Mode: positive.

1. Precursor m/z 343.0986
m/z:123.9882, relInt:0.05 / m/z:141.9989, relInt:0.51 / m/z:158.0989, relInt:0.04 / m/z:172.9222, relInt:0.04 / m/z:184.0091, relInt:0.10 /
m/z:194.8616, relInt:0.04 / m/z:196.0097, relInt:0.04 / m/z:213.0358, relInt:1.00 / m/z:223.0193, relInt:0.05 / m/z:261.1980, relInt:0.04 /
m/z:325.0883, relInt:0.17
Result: Ion C11H23N2O6S2+, likely [M+H]+ of C11H22N2O6S2; structure open. RT = 302 s.
Peak formulas, by exact mass: 325.0883 = C11H21N2O5S2+ (H2O lost); 223.0193 = C6H11N2O3S2+; 213.0358 = C5H13N2O3S2+; 196.0097 = C5H10NO3S2+; 184.0091 = C4H10NO3S2+; 141.9989 = C2H8NO2S2+
Chance of each structure for C11H22N2O6S2 [M+H]+: CC(C)(CO)C(O)C(=O)NCCC(=O)NCCS(=O)(O)=S (in silico) 0.22; something else 0.78

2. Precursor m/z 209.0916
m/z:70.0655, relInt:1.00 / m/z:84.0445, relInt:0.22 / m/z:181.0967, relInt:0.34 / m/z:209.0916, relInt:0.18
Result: Composition C10H13N2O3+; not identified further. Likely class: Carboxylic acids and derivatives. RT = 301 s.
Peak formulas, by exact mass: 209.0916 = C10H13N2O3+ precursor; 181.0967 = C9H13N2O2+ (CO lost); 84.0445 = C4H6NO+; 70.0655 = C4H8N+
Chance of each structure: 1,7-diazatricyclo[7.3.0.03,7]dodecane-2,6,8-trione, O=C1C2CCC(=O)N2C(=O)C2CCCN12 as [M+H]+ 0.21; Cyclo(Pro-Glu), O=C(O)CCC1NC(=O)C2CCCN2C1=O as [M+H-H2O]+ 0.10; PyroGlu-Pro, O=C1CCC(C(=O)N2CCCC2C(=O)O)N1 as [M+H-H2O]+ 0.06; something else 0.63

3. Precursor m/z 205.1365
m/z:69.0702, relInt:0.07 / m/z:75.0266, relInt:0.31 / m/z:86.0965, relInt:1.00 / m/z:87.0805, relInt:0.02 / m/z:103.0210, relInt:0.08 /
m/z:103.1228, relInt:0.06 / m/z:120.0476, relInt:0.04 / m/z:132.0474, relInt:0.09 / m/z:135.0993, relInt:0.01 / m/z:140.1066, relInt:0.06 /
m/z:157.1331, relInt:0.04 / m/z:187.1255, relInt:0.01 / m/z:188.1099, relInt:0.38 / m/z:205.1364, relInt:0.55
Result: Ion C9H21N2OS+, likely [M+H]+ of C9H20N2OS; structure open. RT = 298 s.
Peak formulas, by exact mass: 205.1364 = C9H21N2OS+ precursor; 188.1099 = C9H18NOS+ (NH3 lost); 140.1066 = C8H14NO+ (CH7NS lost); 132.0474 = C5H10NOS+ (C4H11N lost); 103.1228 = C5H15N2+; 103.0210 = C4H7OS+; 86.0965 = C5H12N+; 75.0266 = C3H7S+; 69.0702 = C5H9+
Chance of each structure for C9H20N2OS [M+H]+: CSCCC(=O)NCCCCCN (in silico) 0.20; N-(5-aminopentyl)-2-ethylsulfanylacetamide, CCSCC(=O)NCCCCCN 0.05; something else 0.75

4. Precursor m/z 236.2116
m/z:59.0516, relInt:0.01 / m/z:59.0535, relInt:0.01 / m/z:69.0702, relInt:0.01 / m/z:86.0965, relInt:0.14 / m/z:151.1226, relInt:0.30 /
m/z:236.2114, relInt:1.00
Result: Composition C14H26N3+; not identified further. RT = 304 s.
Peak formulas, by exact mass: 236.2114 = C14H26N3+ precursor; 151.1226 = C9H15N2+ (C5H11N lost); 86.0965 = C5H12N+

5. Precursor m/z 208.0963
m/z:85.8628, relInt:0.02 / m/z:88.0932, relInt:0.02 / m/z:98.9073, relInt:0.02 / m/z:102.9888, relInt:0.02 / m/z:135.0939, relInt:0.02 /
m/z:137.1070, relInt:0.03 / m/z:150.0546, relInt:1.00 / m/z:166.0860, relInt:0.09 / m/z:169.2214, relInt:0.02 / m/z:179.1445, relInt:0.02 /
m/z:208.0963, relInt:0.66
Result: Ion C11H14NO3+, likely [M+H]+ of C11H13NO3; structure open. RT = 291 s.
Peak formulas, by exact mass: 208.0963 = C11H14NO3+ precursor; 166.0860 = C9H12NO2+ (C2H2O lost); 150.0546 = C8H8NO2+ (C3H6O lost)

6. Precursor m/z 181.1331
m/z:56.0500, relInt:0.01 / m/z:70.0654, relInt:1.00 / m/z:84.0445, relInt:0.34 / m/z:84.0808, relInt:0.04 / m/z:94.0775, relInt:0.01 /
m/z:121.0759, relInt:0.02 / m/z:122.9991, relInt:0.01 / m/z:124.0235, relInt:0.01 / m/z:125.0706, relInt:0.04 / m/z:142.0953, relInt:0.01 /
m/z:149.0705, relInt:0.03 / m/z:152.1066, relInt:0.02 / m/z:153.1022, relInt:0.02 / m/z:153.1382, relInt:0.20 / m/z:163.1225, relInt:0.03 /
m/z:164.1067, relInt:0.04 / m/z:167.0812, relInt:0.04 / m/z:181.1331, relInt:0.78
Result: Composition C10H17N2O+; not identified further. RT = 306 s.
Peak formulas, by exact mass: 181.1331 = C10H17N2O+ precursor; 164.1067 = C10H14NO+ (NH3 lost); 153.1382 = C9H17N2+ (CO lost); 125.0706 = C6H9N2O+ (C4H8 lost); 84.0808 = C5H10N+ (C5H7NO lost); 84.0445 = C4H6NO+ (C6H11N lost); 70.0654 = C4H8N+

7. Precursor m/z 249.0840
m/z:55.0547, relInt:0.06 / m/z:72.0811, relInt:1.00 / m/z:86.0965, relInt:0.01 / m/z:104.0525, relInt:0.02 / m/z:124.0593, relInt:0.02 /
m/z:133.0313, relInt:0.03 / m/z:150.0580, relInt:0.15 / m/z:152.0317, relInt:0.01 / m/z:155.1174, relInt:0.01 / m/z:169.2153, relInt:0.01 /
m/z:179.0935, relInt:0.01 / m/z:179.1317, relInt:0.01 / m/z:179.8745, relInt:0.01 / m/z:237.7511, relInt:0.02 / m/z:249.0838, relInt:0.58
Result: Composition C10H14N2NaO4+; not identified further. This ion alone may not settle the call. RT = 305 s.
Peak formulas, by exact mass: 249.0838 = C10H14N2NaO4+ precursor; 72.0811 = C4H10N+; 55.0547 = C4H7+

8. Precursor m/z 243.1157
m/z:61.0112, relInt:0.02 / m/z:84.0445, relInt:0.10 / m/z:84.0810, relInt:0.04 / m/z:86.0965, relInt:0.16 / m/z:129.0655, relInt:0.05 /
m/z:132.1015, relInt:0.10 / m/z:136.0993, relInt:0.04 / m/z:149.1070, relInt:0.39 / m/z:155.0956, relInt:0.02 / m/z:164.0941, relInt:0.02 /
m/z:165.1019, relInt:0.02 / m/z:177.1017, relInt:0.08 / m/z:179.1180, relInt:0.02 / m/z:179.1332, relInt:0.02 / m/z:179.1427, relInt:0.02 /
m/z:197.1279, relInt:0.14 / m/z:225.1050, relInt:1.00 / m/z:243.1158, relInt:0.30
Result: Composition C11H19N2O2S+; not identified further. RT = 300 s.
Peak formulas, by exact mass: 243.1158 = C11H19N2O2S+ precursor; 225.1050 = C11H17N2OS+ (H2O lost); 197.1279 = C10H17N2O2+ (CH2S lost); 177.1017 = C10H13N2O+ (CH6OS lost); 149.1070 = C9H13N2+ (C2H6O2S lost); 132.1015 = C6H14NO2+; 129.0655 = C5H9N2O2+; 86.0965 = C5H12N+; 84.0445 = C4H6NO+

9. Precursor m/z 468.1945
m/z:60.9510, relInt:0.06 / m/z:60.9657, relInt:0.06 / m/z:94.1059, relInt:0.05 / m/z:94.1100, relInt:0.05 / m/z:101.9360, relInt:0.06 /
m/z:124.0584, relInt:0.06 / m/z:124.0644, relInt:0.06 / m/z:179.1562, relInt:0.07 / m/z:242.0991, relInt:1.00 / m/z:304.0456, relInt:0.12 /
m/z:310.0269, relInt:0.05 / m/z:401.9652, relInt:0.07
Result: No confident match or formula. RT = 308 s

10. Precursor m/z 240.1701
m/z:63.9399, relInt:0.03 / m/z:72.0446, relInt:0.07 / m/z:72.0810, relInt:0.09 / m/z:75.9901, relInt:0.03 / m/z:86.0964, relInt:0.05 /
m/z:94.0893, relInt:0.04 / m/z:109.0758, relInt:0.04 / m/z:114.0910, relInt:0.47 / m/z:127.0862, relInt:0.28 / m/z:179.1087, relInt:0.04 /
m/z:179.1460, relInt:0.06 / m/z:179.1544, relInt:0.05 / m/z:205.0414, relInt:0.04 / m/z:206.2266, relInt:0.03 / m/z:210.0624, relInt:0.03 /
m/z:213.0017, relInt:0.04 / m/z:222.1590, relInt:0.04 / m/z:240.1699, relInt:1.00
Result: Composition C12H22N3O2+; not identified further. This ion alone may not settle the call. RT = 288 s.
Peak formulas, by exact mass: 240.1699 = C12H22N3O2+ precursor; 222.1590 = C12H20N3O+ (H2O lost); 179.1544 = C11H19N2+ (CH3NO2 lost); 127.0862 = C6H11N2O+; 114.0910 = C6H12NO+; 109.0758 = C6H9N2+; 86.0964 = C5H12N+; 72.0810 = C4H10N+; 72.0446 = C3H6NO+

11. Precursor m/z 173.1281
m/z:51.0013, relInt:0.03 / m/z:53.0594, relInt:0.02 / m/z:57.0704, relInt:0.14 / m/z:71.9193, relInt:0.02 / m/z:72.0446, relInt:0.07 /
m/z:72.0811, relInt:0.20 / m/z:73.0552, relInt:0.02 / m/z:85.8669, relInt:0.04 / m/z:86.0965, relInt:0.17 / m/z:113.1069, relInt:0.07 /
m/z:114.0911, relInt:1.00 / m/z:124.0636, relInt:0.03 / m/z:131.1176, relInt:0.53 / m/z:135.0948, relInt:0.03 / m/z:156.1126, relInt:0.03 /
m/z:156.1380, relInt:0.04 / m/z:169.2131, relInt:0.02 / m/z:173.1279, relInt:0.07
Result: Level 2: N-(4-acetamidobutyl)acetamide | C8H16N2O2 | [M+H]+ | C(CCCNC(C)=O)NC(C)=O. RT = 281 s.
Peak formulas, by exact mass: 173.1279 = C8H17N2O2+ precursor; 131.1176 = C6H15N2O+ (C2H2O lost); 114.0911 = C6H12NO+ from *CCCCNC(C)=O; 113.1069 = C6H13N2+ (C2H4O2 lost); 86.0965 = C5H12N+ (C3H5NO2 lost); 72.0811 = C4H10N+; 72.0446 = C3H6NO+

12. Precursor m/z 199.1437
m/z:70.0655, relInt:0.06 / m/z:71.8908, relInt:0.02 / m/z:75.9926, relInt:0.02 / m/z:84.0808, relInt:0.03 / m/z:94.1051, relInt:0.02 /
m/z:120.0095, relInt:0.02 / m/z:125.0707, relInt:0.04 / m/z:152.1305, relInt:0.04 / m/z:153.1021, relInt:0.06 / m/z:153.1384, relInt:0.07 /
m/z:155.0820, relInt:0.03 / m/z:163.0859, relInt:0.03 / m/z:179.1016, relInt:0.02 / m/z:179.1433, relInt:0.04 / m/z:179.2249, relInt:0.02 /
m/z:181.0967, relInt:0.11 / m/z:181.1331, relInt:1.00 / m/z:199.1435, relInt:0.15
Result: Composition C10H19N2O2+; not identified further. RT = 284 s.
Peak formulas, by exact mass: 199.1435 = C10H19N2O2+ precursor; 181.1331 = C10H17N2O+ (H2O lost); 153.1384 = C9H17N2+ (CH2O2 lost); 153.1021 = C8H13N2O+ (C2H6O lost); 125.0707 = C6H9N2O+ (C4H10O lost); 70.0655 = C4H8N+
Chance of each structure for C10H18N2O2 [M+H]+: 3-methyl-N-(2-oxopiperidin-3-yl)butanamide, CC(C)CC(=O)NC1CCCNC1=O 0.06; CCC(C)C(=O)NC1CCCNC1=O (in silico) 0.03; CCCCC(=O)NC1CCCNC1=O (in silico) 0.03; something else 0.88

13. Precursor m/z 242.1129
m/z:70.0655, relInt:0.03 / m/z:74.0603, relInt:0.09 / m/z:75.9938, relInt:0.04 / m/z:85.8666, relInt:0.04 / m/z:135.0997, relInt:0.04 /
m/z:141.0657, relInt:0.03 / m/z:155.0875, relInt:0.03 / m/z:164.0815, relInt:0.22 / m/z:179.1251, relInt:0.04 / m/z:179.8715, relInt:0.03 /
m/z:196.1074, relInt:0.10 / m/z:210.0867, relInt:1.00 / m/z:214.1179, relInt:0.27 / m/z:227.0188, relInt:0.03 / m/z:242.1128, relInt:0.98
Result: Composition C10H16N3O4+; not identified further. RT = 291 s.
Peak formulas, by exact mass: 242.1128 = C10H16N3O4+ precursor; 214.1179 = C9H16N3O3+ (CO lost); 210.0867 = C9H12N3O3+ (CH4O lost); 196.1074 = C9H14N3O2+ (CH2O2 lost); 164.0815 = C8H10N3O+ (C2H6O3 lost); 74.0603 = C3H8NO+

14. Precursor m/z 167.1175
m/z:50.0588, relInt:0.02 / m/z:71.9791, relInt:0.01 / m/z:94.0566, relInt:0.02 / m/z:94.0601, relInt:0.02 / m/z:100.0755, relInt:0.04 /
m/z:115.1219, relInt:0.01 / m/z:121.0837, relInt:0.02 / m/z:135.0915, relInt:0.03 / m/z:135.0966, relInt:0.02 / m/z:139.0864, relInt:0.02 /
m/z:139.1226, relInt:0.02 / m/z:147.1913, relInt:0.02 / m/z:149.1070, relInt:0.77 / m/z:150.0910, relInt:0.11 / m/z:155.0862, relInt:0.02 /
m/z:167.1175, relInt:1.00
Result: Composition C9H15N2O+; not identified further. RT = 291 s.
Peak formulas, by exact mass: 167.1175 = C9H15N2O+ precursor; 150.0910 = C9H12NO+ (NH3 lost); 149.1070 = C9H13N2+ (H2O lost); 135.0915 = C8H11N2+ (CH4O lost); 100.0755 = C5H10NO+ (C4H5N lost)
Chance of each structure for C9H14N2O [M+H]+: pyrrolidin-2-yl(1H-pyrrol-2-yl)methanol, OC(c1ccc[nH]1)C1CCCN1 0.14; something else 0.86

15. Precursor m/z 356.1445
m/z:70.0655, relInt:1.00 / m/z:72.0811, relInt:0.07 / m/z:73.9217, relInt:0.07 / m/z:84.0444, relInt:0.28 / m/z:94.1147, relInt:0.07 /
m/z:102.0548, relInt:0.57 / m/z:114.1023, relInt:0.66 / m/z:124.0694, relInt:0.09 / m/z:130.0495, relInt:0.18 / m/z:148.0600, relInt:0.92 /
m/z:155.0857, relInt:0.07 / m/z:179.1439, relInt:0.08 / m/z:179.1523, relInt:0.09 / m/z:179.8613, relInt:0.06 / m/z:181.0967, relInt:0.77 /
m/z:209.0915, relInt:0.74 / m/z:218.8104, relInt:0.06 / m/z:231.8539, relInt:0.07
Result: Ion C15H22N3O7+, likely [M+H]+ of C15H21N3O7; structure open. RT = 308 s.
Peak formulas, by exact mass: 209.0915 = C10H13N2O3+; 181.0967 = C9H13N2O2+; 155.0857 = C12H11+; 148.0600 = C5H10NO4+; 130.0495 = C5H8NO3+; 114.1023 = C5H12N3+; 102.0548 = C4H8NO2+; 84.0444 = C4H6NO+; 72.0811 = C4H10N+; 70.0655 = C4H8N+
Chance of each structure: O=C(O)CCC(NC(=O)C1CCCN1C(=O)C1CCC(=O)N1)C(=O)O as [M+H]+ (in silico) 0.18; Glu-Pro-Glu, NC(CCC(=O)O)C(=O)N1CCCC1C(=O)NC(CCC(=O)O)C(=O)O as [M+H-H2O]+ 0.04; something else 0.78

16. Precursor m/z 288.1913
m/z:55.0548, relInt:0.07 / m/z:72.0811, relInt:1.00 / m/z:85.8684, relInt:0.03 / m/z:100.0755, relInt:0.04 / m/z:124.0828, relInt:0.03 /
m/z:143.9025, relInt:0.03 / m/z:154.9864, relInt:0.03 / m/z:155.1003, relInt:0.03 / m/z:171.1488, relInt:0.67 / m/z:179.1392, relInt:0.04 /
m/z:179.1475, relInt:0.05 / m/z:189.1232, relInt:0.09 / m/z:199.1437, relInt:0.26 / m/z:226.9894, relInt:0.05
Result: Ion C13H26N3O4+, likely [M+H]+ of C13H25N3O4; structure open. RT = 302 s.
Peak formulas, by exact mass: 199.1437 = C10H19N2O2+ (C3H7NO2 lost); 189.1232 = C8H17N2O3+ (C5H9NO lost); 179.1392 = C7H19N2O3+; 171.1488 = C9H19N2O+; 100.0755 = C5H10NO+; 72.0811 = C4H10N+; 55.0548 = C4H7+
Chance of each structure for C13H25N3O4 [M+H]+: Val-Val-Ala, CC(NC(=O)C(NC(=O)C(N)C(C)C)C(C)C)C(=O)O 0.27; Val-Ala-Val, CC(NC(=O)C(N)C(C)C)C(=O)NC(C(=O)O)C(C)C 0.07; something else 0.66

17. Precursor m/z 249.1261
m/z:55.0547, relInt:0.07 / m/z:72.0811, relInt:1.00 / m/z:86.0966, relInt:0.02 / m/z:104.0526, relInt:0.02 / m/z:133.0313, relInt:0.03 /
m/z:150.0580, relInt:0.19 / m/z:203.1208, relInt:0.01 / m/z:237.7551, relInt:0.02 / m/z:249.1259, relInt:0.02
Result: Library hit: CSCCC(NC(=O)C(N)C(C)C)C(=O)O; C10H20N2O3S; [M+H]+. RT = 307 s.
Peak formulas, by exact mass: 249.1259 = C10H21N2O3S+ precursor; 203.1208 = C9H19N2OS+ (CH2O2 lost); 150.0580 = C5H12NO2S+ from *NC(CCSC)C(=O)O; 133.0313 = C5H9O2S+ from *C(CCSC)C(=O)O; 104.0526 = C4H10NS+; 86.0966 = C5H12N+; 72.0811 = C4H10N+ valine immonium; 55.0547 = C4H7+

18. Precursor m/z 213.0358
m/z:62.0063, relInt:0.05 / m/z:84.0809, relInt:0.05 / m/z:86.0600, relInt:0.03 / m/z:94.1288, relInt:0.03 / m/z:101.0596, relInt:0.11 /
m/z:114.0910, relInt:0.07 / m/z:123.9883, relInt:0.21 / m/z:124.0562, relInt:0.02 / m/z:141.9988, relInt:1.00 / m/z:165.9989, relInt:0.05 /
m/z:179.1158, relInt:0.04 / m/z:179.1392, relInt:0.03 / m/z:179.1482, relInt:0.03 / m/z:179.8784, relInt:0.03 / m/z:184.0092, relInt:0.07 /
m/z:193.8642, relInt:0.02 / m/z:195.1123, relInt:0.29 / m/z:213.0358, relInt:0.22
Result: Ion C5H13N2O3S2+, likely [M+H]+ of C5H12N2O3S2; structure open. Likely class: Carboxylic acids and derivatives. RT = 302 s.
Peak formulas, by exact mass: 213.0358 = C5H13N2O3S2+ precursor; 184.0092 = C4H10NO3S2+ (CH3N lost); 165.9989 = C4H8NO2S2+ (CH5NO lost); 141.9988 = C2H8NO2S2+ (C3H5NO lost); 123.9883 = C2H6NOS2+ (C3H7NO2 lost); 101.0596 = C5H9O2+; 84.0809 = C5H10N+; 62.0063 = CH4NS+
Chance of each structure for C5H12N2O3S2 [M+H]+: NCCC(=O)NCCS(=O)(O)=S (in silico) 0.20; something else 0.80

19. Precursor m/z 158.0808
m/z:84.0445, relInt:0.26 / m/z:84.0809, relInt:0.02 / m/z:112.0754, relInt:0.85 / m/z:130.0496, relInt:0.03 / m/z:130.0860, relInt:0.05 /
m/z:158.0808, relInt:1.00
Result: Composition C7H12NO3+; not identified further. Likely class: Carboxylic acids and derivatives. RT = 283 s.
Peak formulas, by exact mass: 158.0808 = C7H12NO3+ precursor; 130.0860 = C6H12NO2+ (CO lost); 112.0754 = C6H10NO+ (CH2O2 lost); 84.0445 = C4H6NO+ (C3H6O2 lost)
Chance of each structure: 2-(ethylamino)pentanedioic acid, CCNC(CCC(=O)O)C(=O)O as [M+H-H2O]+ 0.10; 1-ethyl-5-oxopyrrolidine-2-carboxylic acid, CCN1C(=O)CCC1C(=O)O as [M+H]+ 0.06; something else 0.84

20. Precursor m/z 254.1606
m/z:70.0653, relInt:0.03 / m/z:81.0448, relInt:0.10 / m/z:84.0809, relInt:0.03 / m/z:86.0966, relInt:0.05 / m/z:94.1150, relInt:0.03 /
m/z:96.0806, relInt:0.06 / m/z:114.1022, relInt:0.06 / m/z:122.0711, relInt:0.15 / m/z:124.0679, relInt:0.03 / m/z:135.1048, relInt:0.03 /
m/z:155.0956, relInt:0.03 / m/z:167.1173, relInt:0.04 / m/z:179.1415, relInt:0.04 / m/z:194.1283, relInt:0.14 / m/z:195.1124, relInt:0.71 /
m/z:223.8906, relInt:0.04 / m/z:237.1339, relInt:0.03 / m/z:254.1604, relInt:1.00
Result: Tentative composition C11H20N5O2+. RT = 305 s.
Peak formulas, by exact mass: 254.1604 = C11H20N5O2+ precursor; 237.1339 = C11H17N4O2+ (NH3 lost); 195.1124 = C10H15N2O2+ (CH5N3 lost); 194.1283 = C10H16N3O+ (CH4N2O lost); 167.1173 = C9H15N2O+ (C2H5N3O lost); 122.0711 = C6H8N3+; 114.1022 = C5H12N3+; 96.0806 = C6H10N+; 86.0966 = C5H12N+; 84.0809 = C5H10N+; 81.0448 = C4H5N2+; 70.0653 = C4H8N+

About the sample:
Run type: pooled QC
Method: positive ionization, MS/MS, C18 HPLC-HRMS
Project: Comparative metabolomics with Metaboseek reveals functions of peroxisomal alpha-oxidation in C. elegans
Keywords: metabolomics, C. elegans, alpha-oxidation, beta-oxidation, peroxisome, comparative
